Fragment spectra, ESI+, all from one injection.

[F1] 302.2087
• {69.0704, 7} C5H9+
• {70.0657, 14} C4H8N+
• {72.0813, 7} C4H10N+
• {75.0558, 17} C2H7N2O+
• {81.0703, 5} C6H9+
• {84.0811, 5} C5H10N+
• {85.0288, 9} C4H5O2+
• {86.0968, 100} C5H12N+
• {87.1000, 5}
• {99.0807, 3}
• {132.0808, 4}
• {132.1018, 13} C6H14NO2+
• {143.1177, 89} C7H15N2O+
• {144.1215, 6}
• {159.0916, 8} C10H11N2+
• {171.1126, 30} C8H15N2O2+
• {285.1223, 5}
Assignment: C14H28N3O4+; most likely C14H27N3O4 as [M+H]+. No structure assigned. RT 138 s.
Chance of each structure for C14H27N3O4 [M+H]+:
Gly-Ile-Ile, CCC(C)C(NC(=O)C(NC(=O)CN)C(C)CC)C(=O)O: 0.17
Gly-Leu-Ile, CCC(C)C(NC(=O)C(CC(C)C)NC(=O)CN)C(=O)O: 0.05
Gly-Ile-Leu, CCC(C)C(NC(=O)CN)C(=O)NC(CC(C)C)C(=O)O: 0.04
none of these: 0.74

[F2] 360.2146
• {69.0705, 6} C5H9+
• {70.0657, 78} C4H8N+
• {71.0498, 4}
• {72.0813, 7} C4H10N+
• {73.0290, 4}
• {84.0812, 7} C5H10N+
• {86.0968, 100} C5H12N+
• {87.1001, 6}
• {88.0396, 3}
• {99.0444, 3}
• {116.0707, 11} C5H10NO2+
• {117.0548, 11} C5H9O3+
• {120.0808, 24} C8H10N+
• {132.1020, 7} C6H14NO2+
• {141.1022, 3}
• {172.0865, 4} C10H10N3+
• {183.1129, 5} C9H15N2O2+
• {201.1232, 19} C9H17N2O3+
• {213.1229, 18} C10H17N2O3+
• {215.1387, 3}
• {217.1333, 11} C13H17N2O+
• {228.1342, 5} C10H18N3O3+
• {229.1178, 13} C10H17N2O4+
• {243.0871, 12} C11H15O6+
• {245.1283, 13} C14H17N2O2+
• {247.1280, 5} C10H19N2O5+
• {273.1232, 5}
• {285.0976, 4}
Assignment: C16H30N3O6+; most likely C16H29N3O6 as [M+H]+. No structure assigned. RT 138 s.

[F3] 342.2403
• {60.0815, 8} C3H10N+
• {67.0548, 4} C5H7+
• {70.0657, 100} C4H8N+
• {71.0690, 4}
• {72.0813, 8} C4H10N+
• {84.0812, 4}
• {85.0288, 36} C4H5O2+
• {86.0968, 43} C5H12N+
• {95.0858, 30} C7H11+
• {109.1013, 4} C8H13+
• {116.0707, 6} C5H10NO2+
• {123.0805, 4}
• {137.0960, 8} C9H13O+
• {144.1019, 3}
• {165.0908, 10} C10H13O2+
• {183.1490, 15} C10H19N2O+
• {185.1648, 6} C10H21N2O+
• {211.1438, 11} C11H19N2O2+
• {213.1601, 4} C11H21N2O2+
• {229.1543, 34} C11H21N2O3+
• {230.1574, 4}
• {239.1273, 7} C13H19O4+
• {285.1325, 4}
• {342.2380, 14} C17H32N3O4+ (precursor)
Assignment: Tentative composition C17H32N3O4+. RT 139 s.

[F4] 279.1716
• {67.0548, 7}
• {69.0704, 6} C5H9+
• {70.0657, 15} C4H8N+
• {79.0548, 3}
• {81.0703, 5} C6H9+
• {84.0449, 7} C4H6NO+
• {84.0813, 5} C5H10N+
• {86.0968, 58} C5H12N+
• {87.1000, 3}
• {91.0545, 5}
• {93.0702, 8} C7H9+
• {95.0859, 11} C7H11+
• {103.0545, 4}
• {120.0808, 100} C8H10N+
• {121.0843, 8}
• {130.0501, 3}
• {149.0233, 6} C8H5O3+
• {157.1219, 4}
• {166.0861, 9} C9H12NO2+
• {279.1697, 10} C15H23N2O3+ (precursor)
Assignment: Level 3: C15H22N2O3 | [M+H]+ | H-Leu-Phe-OH or isomer | CC(C)CC(N)C(=O)NC(Cc1ccccc1)C(=O)O. RT 139 s.

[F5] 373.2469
• {69.0704, 5} C5H9+
• {70.0657, 27} C4H8N+
• {72.0813, 10} C4H10N+
• {75.0559, 6} C2H7N2O+
• {84.0448, 10} C4H6NO+
• {84.0812, 9} C5H10N+
• {86.0968, 100} C5H12N+
• {87.1000, 4}
• {102.0551, 5} C4H8NO2+
• {120.0809, 5} C8H10N+
• {129.1023, 5} C6H13N2O+
• {132.1018, 15} C6H14NO2+
• {143.1178, 31} C7H15N2O+
• {171.1126, 13} C8H15N2O2+
• {197.1283, 5} C10H17N2O2+
• {203.1388, 23} C9H19N2O3+
• {215.1388, 8} C10H19N2O3+
• {242.1494, 10} C11H20N3O3+
• {243.1331, 15} C11H19N2O4+
• {245.1854, 4}
Assignment: C17H33N4O5+; most likely C17H32N4O5 as [M+H]+. No structure assigned. RT 140 s.

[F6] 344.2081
• {55.0550, 4}
• {60.0814, 14} C3H10N+
• {67.0548, 4} C5H7+
• {69.0704, 8} C5H9+
• {70.0657, 29} C4H8N+
• {72.0813, 17} C4H10N+
• {81.0703, 4} C6H9+
• {84.0812, 4}
• {85.0288, 100} C4H5O2+
• {86.0968, 36} C5H12N+
• {93.0701, 4}
• {95.0858, 26} C7H11+
• {97.1013, 6} C7H13+
• {109.1013, 3}
• {120.0809, 3}
• {137.0961, 5} C9H13O+
• {139.1117, 9} C9H15O+
• {144.1017, 4} C7H14NO2+
• {165.0908, 4}
• {185.1647, 10}
• {213.1594, 7}
• {229.1540, 3}
• {239.1272, 6} C13H19O4+
• {241.1428, 17} C13H21O4+
• {344.2059, 34} C17H30NO6+ (precursor)
Assignment: acylcarnitine; CAR 10:2;O2; C17H29NO6; [M+H]+. The places of the oxygens and of any double bond are not determined. RT 140 s.

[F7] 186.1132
• {55.0550, 6} C4H7+
• {56.0502, 4} C3H6N+
• {68.0500, 5} C4H6N+
• {69.0704, 6} C5H9+
• {70.0293, 7} C3H4NO+
• {70.0657, 9} C4H8N+
• {72.0448, 5} C3H6NO+
• {72.0813, 4} C4H10N+
• {80.0499, 14} C5H6N+
• {81.0703, 7} C6H9+
• {83.0859, 16} C6H11+
• {84.0448, 21} C4H6NO+
• {84.0812, 19} C5H10N+
• {85.0288, 13} C4H5O2+
• {86.0968, 21} C5H12N+
• {98.0602, 10} C5H8NO+ (C4H8O2 lost)
• {112.0758, 4} C6H10NO+ (C3H6O2 lost)
• {112.1122, 7} C7H14N+ (C2H2O3 lost)
• {114.0551, 13} C5H8NO2+ (C4H8O lost)
• {122.0964, 20} C8H12N+ (CH2O2 + H2O lost)
• {126.0549, 16} C6H8NO2+ (C3H8O lost)
• {126.0912, 4} C7H12NO+ (C2H4O2 lost)
• {138.0546, 5} C7H8NO2+ (C2H8O lost)
• {140.0706, 9} C7H10NO2+ (C2H6O lost)
• {140.1068, 100} C8H14NO+ (CH2O2 lost)
• {141.1102, 8}
• {146.0598, 4}
• {186.1123, 63} C9H16NO3+ (precursor)
Assignment: Ion formula C9H16NO3+; adduct and structure open. Likely class: Carboxylic acids and derivatives. RT 141 s.

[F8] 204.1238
• {55.0549, 8} C4H7+
• {58.9956, 17}
• {60.0450, 30} C2H6NO+
• {73.0111, 4}
• {76.0220, 5}
• {81.0703, 16} C6H9+
• {83.0860, 3}
• {84.0448, 7} C4H6NO+
• {85.0287, 3}
• {86.0968, 100} C5H12N+
• {86.9902, 8}
• {87.1000, 5}
• {100.1123, 27} C6H14N+
• {102.0551, 4} C4H8NO2+
• {105.0008, 5}
• {112.1121, 5} C7H14N+ (C2H4O4 lost)
• {115.0577, 5}
• {126.0549, 7} C6H8NO2+ (C3H10O2 lost)
• {129.1386, 4}
• {132.1018, 8} C6H14NO2+ (C3H4O2 lost)
• {138.0548, 9} C7H8NO2+ (C2H10O2 lost)
• {144.0654, 4}
• {146.0600, 5}
• {158.0997, 9}
• {158.1174, 52} C8H16NO2+ (CH2O2 lost)
• {159.1205, 4}
• {187.0785, 28}
• {188.0694, 7}
Assignment: Ion formula C9H18NO4+; adduct and structure open. Likely class: Carboxylic acids and derivatives. RT 141 s.

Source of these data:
Organism or sample type: Mus musculus
MS platform: Q Exactive Plus
This injection: time: 17 days after infection; method: C8 column, positive mode, Q Exactive Plus; strain: C3H/HeJ; treatment: infected, vehicle (water); material: liver; health: acute Chagas disease
Dataset: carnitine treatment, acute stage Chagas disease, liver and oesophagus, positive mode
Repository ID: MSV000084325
